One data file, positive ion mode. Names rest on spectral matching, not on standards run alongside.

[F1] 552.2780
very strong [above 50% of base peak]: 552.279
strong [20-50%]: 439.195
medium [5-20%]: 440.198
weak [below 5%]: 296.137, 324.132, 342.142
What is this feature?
C27H39N5NaO6+; most likely C27H39N5O6 as [M+Na]+. No structure assigned. Class: Polypeptides. Retention 206 s.
Peaks: 552.279 C27H39N5NaO6+ precursor | 439.195 C21H28N4NaO5+
Ranked candidates for C27H39N5O6 [M+Na]+: CCC(C)C(NC(=O)C1CCCN1C(=O)C(Cc1ccccc1)NC(=O)C1CCCN1C(=O)CN)C(=O)O: 0.48 | CC(C)CC(NC(=O)C1CCCN1C(=O)C(Cc1ccccc1)NC(=O)C1CCCN1C(=O)CN)C(=O)O: 0.11 | none of these: 0.41

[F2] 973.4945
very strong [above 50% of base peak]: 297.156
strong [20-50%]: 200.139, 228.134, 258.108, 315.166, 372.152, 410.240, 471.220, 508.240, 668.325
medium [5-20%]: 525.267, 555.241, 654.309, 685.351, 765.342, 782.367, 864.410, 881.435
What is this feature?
Unknown. Retention 170 s.

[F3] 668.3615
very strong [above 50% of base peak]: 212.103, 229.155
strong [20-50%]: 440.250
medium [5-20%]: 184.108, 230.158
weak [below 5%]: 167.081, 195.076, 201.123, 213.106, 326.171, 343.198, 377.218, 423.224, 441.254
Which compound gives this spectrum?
C30H50N7O10+; most likely C30H49N7O10 as [M+H]+. No structure assigned. Class: Peptidomimetics. Retention 176 s.
Peaks: 229.155 C11H21N2O3+ | 212.103 C9H14N3O3+ | 195.076 C9H11N2O3+ | 184.108 C8H14N3O2+

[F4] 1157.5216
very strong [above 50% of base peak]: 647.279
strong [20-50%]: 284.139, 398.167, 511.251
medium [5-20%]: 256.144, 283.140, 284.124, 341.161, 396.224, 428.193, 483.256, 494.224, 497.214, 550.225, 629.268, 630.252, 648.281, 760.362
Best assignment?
No annotation. Retention 182 s.

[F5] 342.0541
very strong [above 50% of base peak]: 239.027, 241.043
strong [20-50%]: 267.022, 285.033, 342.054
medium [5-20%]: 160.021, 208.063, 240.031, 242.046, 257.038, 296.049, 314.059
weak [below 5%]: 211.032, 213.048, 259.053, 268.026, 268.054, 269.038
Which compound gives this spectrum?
Composition C16H12N3O4S+; not identified further. Retention 211 s.
Peaks: 342.054 C16H12N3O4S+ precursor | 314.059 C15H12N3O3S+ (loss of CO) | 296.049 C15H10N3O2S+ (loss of CH2O2) | 285.033 C14H9N2O3S+ (loss of C2H3NO) | 257.038 C13H9N2O2S+ (loss of C3H3NO2) | 241.043 C13H9N2OS+ | 239.027 C13H7N2OS+ | 213.048 C12H9N2S+ | 208.063 C13H8N2O+• | 160.021 C9H6NS+

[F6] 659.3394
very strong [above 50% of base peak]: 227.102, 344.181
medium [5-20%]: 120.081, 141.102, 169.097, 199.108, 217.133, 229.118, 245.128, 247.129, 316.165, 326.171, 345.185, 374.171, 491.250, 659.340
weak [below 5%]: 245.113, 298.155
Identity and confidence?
C32H47N6O9+; most likely C32H46N6O9 as [M+H]+. No structure assigned. Class: Carboxylic acids and derivatives. Retention 189 s.
Peaks: 659.340 C32H47N6O9+ precursor | 491.250 C24H35N4O7+ | 374.171 C19H24N3O5+ | 344.181 C15H26N3O6+ | 326.171 C15H24N3O5+ | 316.165 C17H22N3O3+ | 298.155 C17H20N3O2+ | 247.129 C10H19N2O5+ | 245.128 C14H17N2O2+ | 229.118 C10H17N2O4+ | 227.102 C10H15N2O4+ | 217.133 C13H17N2O+ | 199.108 C9H15N2O3+ | 169.097 C8H13N2O2+ | 141.102 C7H13N2O+ | 120.081 C8H10N+
Ranked candidates for C32H46N6O9 [M+H]+: CC(N)C(=O)N1CCCC1C(=O)NC(Cc1ccccc1)C(=O)N1CCCC1C(=O)NC(CCC(=O)O)C(=O)NC(C(=O)O)C(C)C (in silico): 0.23 | none of these: 0.77

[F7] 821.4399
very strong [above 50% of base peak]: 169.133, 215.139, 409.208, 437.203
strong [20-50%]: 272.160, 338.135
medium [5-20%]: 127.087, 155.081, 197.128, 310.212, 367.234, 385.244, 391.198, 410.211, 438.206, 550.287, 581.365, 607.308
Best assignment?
C38H61N8O12+; most likely C38H60N8O12 as [M+H]+. No structure assigned. Class: Polypeptides. Retention 208 s.
Peaks: 310.212 C16H28N3O3+ | 215.139 C10H19N2O3+ | 197.128 C10H17N2O2+ | 169.133 C9H17N2O+ | 155.081 C7H11N2O2+ | 127.087 C6H11N2O+
Ranked candidates for C38H60N8O12 [M+H]+: CC(C)CC(NC(=O)C(NC(=O)C1CCCN1C(=O)C(CCC(=O)O)NC(=O)C1CCC(=O)N1)C(C)C)C(=O)NCC(=O)N1CCCC1C(=O)NC(C(=O)O)C(C)C (in silico): 0.20 | none of these: 0.80

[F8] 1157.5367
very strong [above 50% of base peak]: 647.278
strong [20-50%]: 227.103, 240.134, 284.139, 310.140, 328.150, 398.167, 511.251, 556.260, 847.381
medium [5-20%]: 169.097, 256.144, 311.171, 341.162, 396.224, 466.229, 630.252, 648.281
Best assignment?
Unknown. Retention 185 s.

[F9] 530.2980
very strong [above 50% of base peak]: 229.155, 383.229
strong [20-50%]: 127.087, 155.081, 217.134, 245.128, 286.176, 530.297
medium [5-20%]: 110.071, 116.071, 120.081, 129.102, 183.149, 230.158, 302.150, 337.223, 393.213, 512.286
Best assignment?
C27H40N5O6+; most likely C27H39N5O6 as [M+H]+. No structure assigned. Class: Polypeptides. Retention 198 s.
Peaks: 530.297 C27H40N5O6+ precursor | 512.286 C27H38N5O5+ (loss of H2O) | 393.213 C19H29N4O5+ | 383.229 C18H31N4O5+ | 337.223 C17H29N4O3+ | 302.150 C16H20N3O3+ | 286.176 C13H24N3O4+ | 245.128 C14H17N2O2+ | 229.155 C11H21N2O3+ | 217.134 C13H17N2O+ | 183.149 C10H19N2O+ | 155.081 C7H11N2O2+ | 127.087 C6H11N2O+ | 120.081 C8H10N+ | 116.071 C5H10NO2+ | 110.071 C5H8N3+
Ranked candidates for C27H39N5O6 [M+H]+: CCC(C)C(NC(=O)C1CCCN1C(=O)CNC(=O)C1CCCN1C(=O)C(N)Cc1ccccc1)C(=O)O: 0.30 | CC(C)CC(NC(=O)C1CCCN1C(=O)CNC(=O)C1CCCN1C(=O)C(N)Cc1ccccc1)C(=O)O (in silico): 0.07 | none of these: 0.63

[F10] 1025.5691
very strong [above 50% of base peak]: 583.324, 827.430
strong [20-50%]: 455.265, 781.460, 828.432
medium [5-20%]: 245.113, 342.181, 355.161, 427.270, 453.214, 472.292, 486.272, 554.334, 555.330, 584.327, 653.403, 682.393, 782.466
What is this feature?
No annotation. Retention 217 s.

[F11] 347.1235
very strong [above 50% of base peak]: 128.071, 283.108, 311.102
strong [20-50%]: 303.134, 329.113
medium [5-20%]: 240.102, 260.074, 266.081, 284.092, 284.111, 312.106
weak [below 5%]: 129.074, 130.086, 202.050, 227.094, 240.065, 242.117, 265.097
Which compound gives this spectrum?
Composition C17H19N2O6+; not identified further. Retention 201 s.
Peaks: 329.113 C17H17N2O5+ (loss of H2O) | 311.102 C17H15N2O4+ (loss of 2 H2O) | 303.134 C16H19N2O4+ (loss of CO2) | 284.092 C16H14NO4+ (loss of CH5NO2) | 283.108 C16H15N2O3+ (loss of CH2O2 + H2O) | 266.081 C16H12NO3+ (loss of CH7NO3) | 242.117 C15H16NO2+ | 240.102 C15H14NO2+ | 128.071 C6H10NO2+

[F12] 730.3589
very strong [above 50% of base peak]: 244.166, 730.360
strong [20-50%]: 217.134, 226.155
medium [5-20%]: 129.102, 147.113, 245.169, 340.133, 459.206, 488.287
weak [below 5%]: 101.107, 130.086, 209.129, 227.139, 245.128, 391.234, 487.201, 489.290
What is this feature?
C35H52N7O8S+; most likely C35H51N7O8S as [M+H]+. No structure assigned. Retention 183 s.
Peaks: 730.360 C35H52N7O8S+ precursor | 245.128 C14H17N2O2+ | 244.166 C11H22N3O3+ | 226.155 C11H20N3O2+ | 217.134 C13H17N2O+ | 147.113 C6H15N2O2+
Ranked candidates for C35H51N7O8S [M+H]+: CSCCC(NC(=O)C1CCC(=O)N1)C(=O)N1CCCC1C(=O)NC(Cc1ccccc1)C(=O)N1CCCC1C(=O)NC(CCCCN)C(=O)O (in silico): 0.23 | none of these: 0.77

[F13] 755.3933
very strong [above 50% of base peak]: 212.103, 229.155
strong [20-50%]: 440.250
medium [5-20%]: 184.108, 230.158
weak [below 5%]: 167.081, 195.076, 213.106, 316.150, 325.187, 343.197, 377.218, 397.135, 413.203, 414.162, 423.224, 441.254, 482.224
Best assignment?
C33H55N8O12+; most likely C33H54N8O12 as [M+H]+. No structure assigned. Retention 174 s.
Peaks: 229.155 C11H21N2O3+ | 212.103 C9H14N3O3+ | 184.108 C8H14N3O2+ | 167.081 C8H11N2O2+

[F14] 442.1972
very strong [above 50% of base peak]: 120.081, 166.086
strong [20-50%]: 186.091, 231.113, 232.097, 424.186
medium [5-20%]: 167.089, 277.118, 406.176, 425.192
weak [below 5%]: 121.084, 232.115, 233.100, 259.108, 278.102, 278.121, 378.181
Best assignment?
C23H28N3O6+; most likely C23H27N3O6 as [M+H]+. No structure assigned. Class: Carboxylic acids and derivatives. Retention 203 s.
Peaks: 424.186 C23H26N3O5+ (loss of H2O) | 406.176 C23H24N3O4+ (loss of 2 H2O) | 378.181 C22H24N3O3+ (loss of CH2O2 + H2O) | 278.102 C14H16NO5+ | 277.118 C14H17N2O4+ | 259.108 C14H15N2O3+ | 232.097 C13H14NO3+ | 231.113 C13H15N2O2+ | 186.091 C12H12NO+ | 166.086 C9H12NO2+ | 120.081 C8H10N+
Ranked candidates for C23H27N3O6 [M+H]+: NC(CCC(=O)NC(Cc1ccccc1)C(=O)NC(Cc1ccccc1)C(=O)O)C(=O)O (in silico): 0.09 | NC(CCC(=O)NC(Cc1ccccc1)C(=O)O)C(=O)NC(Cc1ccccc1)C(=O)O (in silico): 0.08 | Glu-Phe-Phe, NC(CCC(=O)O)C(=O)NC(Cc1ccccc1)C(=O)NC(Cc1ccccc1)C(=O)O: 0.04 | none of these: 0.79

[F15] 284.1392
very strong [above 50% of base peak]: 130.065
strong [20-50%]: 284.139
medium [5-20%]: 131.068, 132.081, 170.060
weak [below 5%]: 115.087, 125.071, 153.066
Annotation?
[M+H]+ of cyclo(L-Trp-L-Pro) (C16H17N3O2); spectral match. O=C1NC(Cc2c[nH]c3ccccc23)C(=O)N2CCCC12. Belongs to Organic acids and derivatives / Carboxylic acids and derivatives. Retention 181 s.
Peaks: 284.139 C16H18N3O2+ precursor | 170.060 C11H8NO+ | 153.066 C7H9N2O2+ (*C1NC(=O)C2CCCN2C1=O) | 132.081 C9H10N+ (*Cc1c[nH]c2ccccc12) | 130.065 C9H8N+ indolylmethyl (quinolinium) | 125.071 C6H9N2O+ | 115.087 C5H11N2O+

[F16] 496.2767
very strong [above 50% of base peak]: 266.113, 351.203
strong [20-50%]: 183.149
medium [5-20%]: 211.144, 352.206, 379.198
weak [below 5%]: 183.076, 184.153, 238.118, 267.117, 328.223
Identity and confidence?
C23H38N5O7+; most likely C23H37N5O7 as [M+H]+. No structure assigned. Class: Polypeptides. Retention 170 s.
Peaks: 379.198 C18H27N4O5+ | 351.203 C17H27N4O4+ | 328.223 C16H30N3O4+ | 266.113 C12H16N3O4+ | 238.118 C11H16N3O3+ | 211.144 C11H19N2O2+ | 183.149 C10H19N2O+
Ranked candidates for C23H37N5O7 [M+H]+: CCC(C)C(NC(=O)C1CCCN1C(=O)CNC(=O)C1CCC(=O)N1)C(=O)NC(C(=O)O)C(C)C (in silico): 0.15 | CC(C)CC(NC(=O)C1CCCN1C(=O)CNC(=O)C1CCC(=O)N1)C(=O)NC(C(=O)O)C(C)C (in silico): 0.04 | none of these: 0.81

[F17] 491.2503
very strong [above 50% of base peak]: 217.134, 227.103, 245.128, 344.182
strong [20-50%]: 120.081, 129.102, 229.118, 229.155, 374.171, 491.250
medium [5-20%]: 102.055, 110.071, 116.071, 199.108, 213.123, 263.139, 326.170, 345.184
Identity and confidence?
C24H35N4O7+; most likely C24H34N4O7 as [M+H]+. No structure assigned. Class: Polypeptides. Retention 171 s.
Peaks: 491.250 C24H35N4O7+ precursor | 374.171 C19H24N3O5+ | 344.182 C15H26N3O6+ | 326.170 C15H24N3O5+ | 263.139 C14H19N2O3+ | 245.128 C14H17N2O2+ | 229.155 C11H21N2O3+ | 229.118 C10H17N2O4+ | 227.103 C10H15N2O4+ | 217.134 C13H17N2O+ | 213.123 C10H17N2O3+ | 199.108 C9H15N2O3+ | 120.081 C8H10N+ | 116.071 C5H10NO2+ | 110.071 C5H8N3+ | 102.055 C4H8NO2+
Ranked candidates for C24H34N4O7 [M+H]+: CC(C)C(NC(=O)C(CCC(=O)O)NC(=O)C1CCCN1C(=O)C(N)Cc1ccccc1)C(=O)O (in silico): 0.23 | none of these: 0.77

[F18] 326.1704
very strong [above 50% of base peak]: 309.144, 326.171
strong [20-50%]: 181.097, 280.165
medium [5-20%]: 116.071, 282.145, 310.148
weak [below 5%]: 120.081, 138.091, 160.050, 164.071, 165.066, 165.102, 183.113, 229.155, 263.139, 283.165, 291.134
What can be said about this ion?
Composition C15H24N3O5+; not identified further. May be an in-source fragment. Retention 173 s.
Peaks: 326.171 C15H24N3O5+ precursor | 309.144 C15H21N2O5+ (loss of NH3) | 282.145 C13H20N3O4+ (loss of C2H4O) | 280.165 C14H22N3O3+ (loss of CH2O2) | 263.139 C14H19N2O3+ (loss of CH5NO2) | 181.097 C9H13N2O2+ | 116.071 C5H10NO2+

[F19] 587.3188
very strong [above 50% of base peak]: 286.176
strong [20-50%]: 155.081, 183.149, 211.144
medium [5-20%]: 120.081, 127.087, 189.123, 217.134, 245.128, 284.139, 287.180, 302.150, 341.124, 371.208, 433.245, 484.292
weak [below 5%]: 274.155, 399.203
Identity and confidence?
C29H43N6O7+; most likely C29H42N6O7 as [M+H]+. No structure assigned. Class: Polypeptides. Retention 194 s.
Peaks: 484.292 C26H38N5O4+ | 433.245 C22H33N4O5+ | 399.203 C21H27N4O4+ | 341.124 C17H17N4O4+ | 302.150 C16H20N3O3+ | 286.176 C13H24N3O4+ | 284.139 C16H18N3O2+ | 245.128 C14H17N2O2+ | 217.134 C13H17N2O+ | 211.144 C11H19N2O2+ | 189.123 C8H17N2O3+ | 183.149 C10H19N2O+ | 155.081 C7H11N2O2+ | 127.087 C6H11N2O+ | 120.081 C8H10N+
Ranked candidates for C29H42N6O7 [M+H]+: CC(C)CC(NC(=O)C1CCCN1C(=O)C(Cc1ccccc1)NC(=O)C1CCCN1C(=O)CN)C(=O)NCC(=O)O (in silico): 0.13 | CCC(C)C(NC(=O)C1CCCN1C(=O)C(Cc1ccccc1)NC(=O)C1CCCN1C(=O)CN)C(=O)NCC(=O)O (in silico): 0.06 | none of these: 0.81

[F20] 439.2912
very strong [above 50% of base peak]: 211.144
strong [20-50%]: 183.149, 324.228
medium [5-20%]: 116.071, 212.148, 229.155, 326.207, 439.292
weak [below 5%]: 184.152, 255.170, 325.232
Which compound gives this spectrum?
C22H39N4O5+; most likely C22H38N4O5 as [M+H]+. No structure assigned. Retention 186 s.
Peaks: 439.292 C22H39N4O5+ precursor | 326.207 C16H28N3O4+ | 324.228 C17H30N3O3+ | 229.155 C11H21N2O3+ | 211.144 C11H19N2O2+ | 183.149 C10H19N2O+ | 116.071 C5H10NO2+
Ranked candidates for C22H38N4O5 [M+H]+: CC(C)CC(N)C(=O)N1CCCC1C(=O)NC(CC(C)C)C(=O)N1CCCC1C(=O)O (in silico): 0.07 | CCC(C)C(N)C(=O)N1CCCC1C(=O)NC(CC(C)C)C(=O)N1CCCC1C(=O)O (in silico): 0.04 | CCC(C)C(NC(=O)C1CCCN1C(=O)C(N)CC(C)C)C(=O)N1CCCC1C(=O)O (in silico): 0.03 | none of these: 0.86

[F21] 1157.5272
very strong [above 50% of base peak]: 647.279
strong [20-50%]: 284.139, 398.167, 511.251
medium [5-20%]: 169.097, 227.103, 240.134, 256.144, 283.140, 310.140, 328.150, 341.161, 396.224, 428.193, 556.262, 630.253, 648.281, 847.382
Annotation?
Not annotated. Retention 184 s.

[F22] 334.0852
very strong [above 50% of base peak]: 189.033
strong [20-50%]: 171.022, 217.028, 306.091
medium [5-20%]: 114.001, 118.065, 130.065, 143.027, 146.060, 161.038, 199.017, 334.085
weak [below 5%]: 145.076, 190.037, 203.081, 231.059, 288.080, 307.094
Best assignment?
C15H16N3O4S+; most likely C15H15N3O4S as [M+H]+. No structure assigned. Class: Carboxylic acids and derivatives. Retention 192 s.
Peaks: 334.085 C15H16N3O4S+ precursor | 306.091 C14H16N3O3S+ (loss of CO) | 231.059 C12H11N2OS+ | 217.028 C7H9N2O4S+ | 199.017 C7H7N2O3S+ | 146.060 C9H8NO+ | 143.027 C5H7N2OS+ | 130.065 C9H8N+ | 118.065 C8H8N+ | 114.001 C4H4NOS+
Ranked candidates for C15H15N3O4S [M+H]+: O=C(O)CNC(=O)C1CSC(c2c[nH]c3ccccc23)C(=O)N1 (in silico): 0.15 | O=CN1C(C(=O)NCC(=O)O)CSC1c1c[nH]c2ccccc12 (in silico): 0.03 | none of these: 0.82

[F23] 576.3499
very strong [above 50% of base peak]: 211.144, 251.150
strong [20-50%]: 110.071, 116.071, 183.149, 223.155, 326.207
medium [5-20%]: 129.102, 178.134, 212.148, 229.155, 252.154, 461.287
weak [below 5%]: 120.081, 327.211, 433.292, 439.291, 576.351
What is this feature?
C28H46N7O6+; most likely C28H45N7O6 as [M+H]+. No structure assigned. Class: Polypeptides. Retention 172 s.
Peaks: 576.351 C28H46N7O6+ precursor | 461.287 C23H37N6O4+ | 439.291 C22H39N4O5+ | 433.292 C22H37N6O3+ | 229.155 C11H21N2O3+ | 223.155 C11H19N4O+ | 211.144 C11H19N2O2+ | 183.149 C10H19N2O+ | 178.134 C10H16N3+ | 120.081 C8H10N+ | 116.071 C5H10NO2+ | 110.071 C5H8N3+
Ranked candidates for C28H45N7O6 [M+H]+: CC(C)CC(NC(=O)C1CCCN1C(=O)C(CC(C)C)NC(=O)C(N)Cc1cnc[nH]1)C(=O)N1CCCC1C(=O)O: 0.13 | CCC(C)C(NC(=O)C1CCCN1C(=O)C(NC(=O)C(N)Cc1cnc[nH]1)C(C)CC)C(=O)N1CCCC1C(=O)O (in silico): 0.04 | CCC(C)C(NC(=O)C(N)Cc1cnc[nH]1)C(=O)N1CCCC1C(=O)NC(CC(C)C)C(=O)N1CCCC1C(=O)O (in silico): 0.03 | none of these: 0.80

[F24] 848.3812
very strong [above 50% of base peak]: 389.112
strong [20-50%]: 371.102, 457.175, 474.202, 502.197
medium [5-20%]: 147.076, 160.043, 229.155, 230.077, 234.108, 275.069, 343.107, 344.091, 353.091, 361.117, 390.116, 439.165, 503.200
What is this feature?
Unassigned. Retention 205 s.

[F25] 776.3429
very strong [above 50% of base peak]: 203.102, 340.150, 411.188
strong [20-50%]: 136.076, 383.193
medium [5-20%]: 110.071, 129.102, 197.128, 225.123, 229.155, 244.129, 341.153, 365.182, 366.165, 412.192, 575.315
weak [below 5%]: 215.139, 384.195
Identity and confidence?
C35H50N7O13+; most likely C35H49N7O13 as [M+H]+. No structure assigned. Class: Polypeptides. Retention 173 s.
Peaks: 366.165 C17H24N3O6+ | 229.155 C11H21N2O3+ | 225.123 C11H17N2O3+ | 215.139 C10H19N2O3+ | 203.102 C8H15N2O4+ | 197.128 C10H17N2O2+ | 136.076 C8H10NO+ | 110.071 C5H8N3+
Ranked candidates for C35H49N7O13 [M+H]+: CC(C)CC(NC(=O)C1CCC(=O)N1)C(=O)NC(CC(=O)O)C(=O)NC(C)C(=O)NC(Cc1ccc(O)cc1)C(=O)N1CCCC1C(=O)NC(CO)C(=O)O (in silico): 0.10 | none of these: 0.90

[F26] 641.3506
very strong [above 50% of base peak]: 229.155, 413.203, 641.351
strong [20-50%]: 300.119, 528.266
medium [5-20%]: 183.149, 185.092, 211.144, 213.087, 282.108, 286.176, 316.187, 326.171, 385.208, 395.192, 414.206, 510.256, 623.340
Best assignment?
C29H49N6O10+; most likely C29H48N6O10 as [M+H]+. No structure assigned. Retention 172 s.
Peaks: 641.351 C29H49N6O10+ precursor | 623.340 C29H47N6O9+ (loss of H2O) | 528.266 C23H38N5O9+ | 510.256 C23H36N5O8+ | 413.203 C18H29N4O7+ | 326.171 C15H24N3O5+ | 316.187 C14H26N3O5+ | 300.119 C12H18N3O6+ | 286.176 C13H24N3O4+ | 282.108 C12H16N3O5+ | 229.155 C11H21N2O3+ | 213.087 C9H13N2O4+ | 211.144 C11H19N2O2+ | 185.092 C8H13N2O3+ | 183.149 C10H19N2O+

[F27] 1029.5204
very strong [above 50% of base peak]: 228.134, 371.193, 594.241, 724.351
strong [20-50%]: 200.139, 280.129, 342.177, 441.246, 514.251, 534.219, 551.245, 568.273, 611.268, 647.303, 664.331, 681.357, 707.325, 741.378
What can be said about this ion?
Unassigned. Retention 202 s.

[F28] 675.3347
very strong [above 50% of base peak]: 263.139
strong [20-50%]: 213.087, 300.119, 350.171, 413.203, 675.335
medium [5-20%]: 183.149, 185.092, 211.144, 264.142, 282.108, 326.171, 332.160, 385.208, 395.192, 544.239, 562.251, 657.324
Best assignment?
C32H47N6O10+; most likely C32H46N6O10 as [M+H]+. No structure assigned. Class: Peptidomimetics. Retention 189 s.
Peaks: 675.335 C32H47N6O10+ precursor | 657.324 C32H45N6O9+ (loss of H2O) | 562.251 C26H36N5O9+ | 544.239 C26H34N5O8+ | 413.203 C18H29N4O7+ | 350.171 C17H24N3O5+ | 332.160 C17H22N3O4+ | 326.171 C15H24N3O5+ | 300.119 C12H18N3O6+ | 282.108 C12H16N3O5+ | 263.139 C14H19N2O3+ | 213.087 C9H13N2O4+ | 211.144 C11H19N2O2+ | 185.092 C8H13N2O3+ | 183.149 C10H19N2O+

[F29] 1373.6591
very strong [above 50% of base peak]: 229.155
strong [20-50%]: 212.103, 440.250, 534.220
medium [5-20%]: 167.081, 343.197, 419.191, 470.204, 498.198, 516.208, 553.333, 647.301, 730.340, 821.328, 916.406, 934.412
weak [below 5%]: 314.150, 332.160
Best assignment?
No annotation. Retention 221 s.

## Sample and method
Sample origin: Streptomyces sp.
MS platform: Q Exactive
Preparation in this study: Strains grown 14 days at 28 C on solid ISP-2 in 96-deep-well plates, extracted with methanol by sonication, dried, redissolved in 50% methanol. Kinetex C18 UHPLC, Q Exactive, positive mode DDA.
Extract: methanol
Medium: ISP-2 agar
Material: culture extract
Time: 14 days
Method: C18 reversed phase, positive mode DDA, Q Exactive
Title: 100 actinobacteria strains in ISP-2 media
